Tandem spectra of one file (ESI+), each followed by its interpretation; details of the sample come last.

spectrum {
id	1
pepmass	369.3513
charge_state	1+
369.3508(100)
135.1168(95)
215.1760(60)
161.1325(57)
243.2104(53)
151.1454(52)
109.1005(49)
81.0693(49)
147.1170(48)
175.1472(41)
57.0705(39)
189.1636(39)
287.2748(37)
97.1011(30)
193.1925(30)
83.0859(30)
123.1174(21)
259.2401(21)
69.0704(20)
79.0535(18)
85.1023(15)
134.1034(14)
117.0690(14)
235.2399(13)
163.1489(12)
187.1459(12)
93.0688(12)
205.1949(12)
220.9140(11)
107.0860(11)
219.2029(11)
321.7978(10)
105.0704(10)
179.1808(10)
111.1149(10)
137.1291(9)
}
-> Cholesterol, CC(C)CCCC(C)C1CCC2C3CC=C4CC(O)CCC4(C)C3CCC12C or a close isomer (C27H46O, [M+H-H2O]+). Likely class: Steroids and steroid derivatives.
Structure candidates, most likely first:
  Cholesterol, CC(C)CCCC(C)C1CCC2C3CC=C4CC(O)CCC4(C)C3CCC12C as [M+H-H2O]+: 0.48
  CCCCCCC(C)C1CCC2C3CC=C4CC(O)CCC4(C)C3CCC12C as [M+H-H2O]+: 0.07
  CC(CCC(C)(C)C)C1CCC2C3CC=C4CC(O)CCC4(C)C3CCC12C as [M+H-H2O]+: 0.05
  CC(C)CCCC(C)C1CCC2C3C=CC4=CCCCC4(C)C3CCC12C as [M+H]+: 0.04
  5-beta-cholestan-3-beta,6-beta-diol, CC(C)CCCC(C)C1CCC2C3CC(O)C4CC(O)CCC4(C)C3CCC12C as [M+H-2H2O]+: 0.03
  something else: 0.33

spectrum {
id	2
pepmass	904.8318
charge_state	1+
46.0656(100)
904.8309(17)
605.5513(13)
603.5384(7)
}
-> Ion formula C57H110NO6+; adduct and structure open.

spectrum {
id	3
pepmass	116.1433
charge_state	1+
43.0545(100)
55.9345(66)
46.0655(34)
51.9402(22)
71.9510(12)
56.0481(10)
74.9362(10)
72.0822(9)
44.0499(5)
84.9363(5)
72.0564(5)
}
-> Ion C7H18N+, likely [M+H]+ of C7H17N; structure open. Likely class: Organonitrogen compounds.
Structure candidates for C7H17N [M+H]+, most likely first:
  N,N-dimethylpentan-1-amine, CCCCCN(C)C: 0.10
  something else: 0.90

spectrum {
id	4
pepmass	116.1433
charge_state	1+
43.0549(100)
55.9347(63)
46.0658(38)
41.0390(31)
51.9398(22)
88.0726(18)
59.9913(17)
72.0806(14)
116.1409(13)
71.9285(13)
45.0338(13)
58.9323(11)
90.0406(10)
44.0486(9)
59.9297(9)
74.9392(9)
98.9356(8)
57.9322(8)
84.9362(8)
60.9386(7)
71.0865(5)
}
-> Ion C7H18N+, likely [M+H]+ of C7H17N; structure open.
Structure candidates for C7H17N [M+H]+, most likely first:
  N,N-dimethylpentan-1-amine, CCCCCN(C)C: 0.10
  something else: 0.90

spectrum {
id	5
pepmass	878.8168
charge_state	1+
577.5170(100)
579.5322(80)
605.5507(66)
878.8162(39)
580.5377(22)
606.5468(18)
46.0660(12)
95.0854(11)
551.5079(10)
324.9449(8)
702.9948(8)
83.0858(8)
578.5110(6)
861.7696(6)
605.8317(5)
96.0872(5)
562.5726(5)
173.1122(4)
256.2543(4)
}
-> Ion formula C55H108NO6+; adduct and structure open. Likely class: Glycerolipids.

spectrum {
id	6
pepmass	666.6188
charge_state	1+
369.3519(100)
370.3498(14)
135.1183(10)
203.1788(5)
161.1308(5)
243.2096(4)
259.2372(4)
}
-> Level 3: CE 18:2 | C45H76O2 | [M+NH4]+. Double-bond position and branching are not determined.

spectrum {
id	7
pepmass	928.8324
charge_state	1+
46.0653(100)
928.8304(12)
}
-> Ion formula C59H110NO6+; adduct and structure open. Likely class: Glycerolipids.

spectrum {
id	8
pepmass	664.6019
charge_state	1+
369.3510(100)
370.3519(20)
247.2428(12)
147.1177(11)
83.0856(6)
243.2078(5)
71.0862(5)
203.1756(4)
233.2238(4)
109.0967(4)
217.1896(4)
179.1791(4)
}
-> [M+NH4]+ of CE 18:3, C45H74O2 (rule-based lipid annotation).

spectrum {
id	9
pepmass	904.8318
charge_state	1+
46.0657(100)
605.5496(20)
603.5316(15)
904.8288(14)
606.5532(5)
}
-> Ion formula C57H110NO6+; adduct and structure open. Likely class: Glycerolipids.

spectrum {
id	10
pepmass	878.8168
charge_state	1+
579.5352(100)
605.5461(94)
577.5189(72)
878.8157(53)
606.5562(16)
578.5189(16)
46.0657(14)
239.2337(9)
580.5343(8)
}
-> Ion formula C55H108NO6+; adduct and structure open.

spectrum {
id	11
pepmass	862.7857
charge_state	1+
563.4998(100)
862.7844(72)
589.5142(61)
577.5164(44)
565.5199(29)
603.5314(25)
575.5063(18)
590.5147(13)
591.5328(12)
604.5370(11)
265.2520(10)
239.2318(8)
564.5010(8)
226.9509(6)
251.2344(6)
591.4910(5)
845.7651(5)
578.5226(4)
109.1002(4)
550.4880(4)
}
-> [M+NH4]+ of TG 51:2, C54H100O6 (rule-based lipid annotation).

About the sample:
Sample origin: Homo sapiens
Mass spectrometer: 6545 Q-TOF LC/MS
Study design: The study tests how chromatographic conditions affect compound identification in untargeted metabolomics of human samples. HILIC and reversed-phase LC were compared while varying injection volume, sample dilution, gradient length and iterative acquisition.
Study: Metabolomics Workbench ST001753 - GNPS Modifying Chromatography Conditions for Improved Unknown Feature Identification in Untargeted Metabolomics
Tags: GNPS
Repository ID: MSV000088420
